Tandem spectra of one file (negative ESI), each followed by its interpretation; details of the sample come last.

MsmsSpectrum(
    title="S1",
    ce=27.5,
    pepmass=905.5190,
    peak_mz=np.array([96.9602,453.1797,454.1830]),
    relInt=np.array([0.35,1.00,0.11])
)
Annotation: No annotation.

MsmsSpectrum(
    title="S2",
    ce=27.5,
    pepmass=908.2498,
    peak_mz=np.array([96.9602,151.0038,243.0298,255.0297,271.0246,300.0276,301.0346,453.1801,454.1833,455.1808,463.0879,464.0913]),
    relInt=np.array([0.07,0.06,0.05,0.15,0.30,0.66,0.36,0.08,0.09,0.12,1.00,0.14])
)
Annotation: Not annotated.

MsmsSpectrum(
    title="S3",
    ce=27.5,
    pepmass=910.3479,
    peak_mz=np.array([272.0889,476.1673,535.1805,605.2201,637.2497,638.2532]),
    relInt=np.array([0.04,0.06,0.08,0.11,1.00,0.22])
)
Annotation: Unassigned.

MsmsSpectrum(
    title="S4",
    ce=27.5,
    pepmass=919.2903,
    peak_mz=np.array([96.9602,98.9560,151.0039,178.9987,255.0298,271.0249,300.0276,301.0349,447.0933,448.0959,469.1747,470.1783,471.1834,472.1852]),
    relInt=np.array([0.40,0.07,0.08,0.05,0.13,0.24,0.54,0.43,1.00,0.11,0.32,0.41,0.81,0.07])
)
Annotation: Not annotated.

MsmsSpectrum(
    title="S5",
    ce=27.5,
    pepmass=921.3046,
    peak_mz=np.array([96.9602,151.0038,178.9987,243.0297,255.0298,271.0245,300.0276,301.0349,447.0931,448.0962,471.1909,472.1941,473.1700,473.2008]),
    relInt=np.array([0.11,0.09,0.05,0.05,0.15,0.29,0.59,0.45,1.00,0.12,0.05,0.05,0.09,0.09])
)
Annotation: No annotation.

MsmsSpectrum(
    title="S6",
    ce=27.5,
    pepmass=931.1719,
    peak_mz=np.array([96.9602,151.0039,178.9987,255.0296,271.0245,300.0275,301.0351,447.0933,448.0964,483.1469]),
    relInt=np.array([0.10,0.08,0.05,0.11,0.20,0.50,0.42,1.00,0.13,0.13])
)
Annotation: Unassigned.

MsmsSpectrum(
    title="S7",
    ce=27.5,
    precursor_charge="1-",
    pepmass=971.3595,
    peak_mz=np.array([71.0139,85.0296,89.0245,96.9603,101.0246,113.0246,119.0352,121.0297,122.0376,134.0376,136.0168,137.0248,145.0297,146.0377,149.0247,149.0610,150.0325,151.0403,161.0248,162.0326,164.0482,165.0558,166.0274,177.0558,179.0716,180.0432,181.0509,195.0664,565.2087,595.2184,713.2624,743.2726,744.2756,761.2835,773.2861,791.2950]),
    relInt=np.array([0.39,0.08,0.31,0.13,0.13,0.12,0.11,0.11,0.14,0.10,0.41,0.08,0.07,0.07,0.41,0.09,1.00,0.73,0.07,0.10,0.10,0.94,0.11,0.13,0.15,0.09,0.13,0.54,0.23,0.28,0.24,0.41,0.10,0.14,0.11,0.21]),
    annotation=["C3H3O2-","C4H5O2-","C3H5O3-","","C4H5O3-","C5H5O3-","C4H7O4-","C7H5O2-","C7H6O2-•","","C7H4O3-•","C7H5O3-","C9H5O2-","","C8H5O3-","C9H9O2-","C8H6O3-•","C8H7O3-","C9H5O3-","C9H6O3-•","C9H8O3-•","C9H9O3-","C8H6O4-•","C10H9O3-","C10H11O3-","","C9H9O4-","C10H11O4-","C31H33O10-","C32H35O11-","C40H41O12-","C41H43O13-","","C41H45O14-","C35H49O19- (C13H10O2 lost)","C42H47O15- (C6H12O6 lost)"]
)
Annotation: Ion C48H59O21-, likely [M-H]- of C48H60O21; structure open. Likely class: Lignan glycosides. (p = 0.94).

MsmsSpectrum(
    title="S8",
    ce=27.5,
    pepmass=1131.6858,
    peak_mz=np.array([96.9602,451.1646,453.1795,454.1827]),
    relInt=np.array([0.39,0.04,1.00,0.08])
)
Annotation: Unassigned.

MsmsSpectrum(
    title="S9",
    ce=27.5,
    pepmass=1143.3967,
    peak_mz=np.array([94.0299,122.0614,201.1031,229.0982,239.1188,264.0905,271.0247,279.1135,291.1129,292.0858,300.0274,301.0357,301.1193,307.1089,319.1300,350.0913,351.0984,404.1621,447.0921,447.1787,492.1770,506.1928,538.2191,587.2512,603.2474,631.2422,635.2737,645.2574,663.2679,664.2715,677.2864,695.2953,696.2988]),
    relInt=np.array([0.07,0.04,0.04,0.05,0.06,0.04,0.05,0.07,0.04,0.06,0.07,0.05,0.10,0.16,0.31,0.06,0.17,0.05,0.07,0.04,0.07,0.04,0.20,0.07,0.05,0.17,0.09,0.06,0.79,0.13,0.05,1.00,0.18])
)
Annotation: No confident match or formula.

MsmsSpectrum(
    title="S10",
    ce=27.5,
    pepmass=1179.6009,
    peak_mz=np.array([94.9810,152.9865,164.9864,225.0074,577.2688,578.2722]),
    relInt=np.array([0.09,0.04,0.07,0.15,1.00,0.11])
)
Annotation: Unassigned.

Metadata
Organism listed for the study: Pithecellobium dulce
Mass spectrometer: Q Exactive
Title: Reference metabolome of Pithecellobium dulce, several tissues, redundant spectra removed
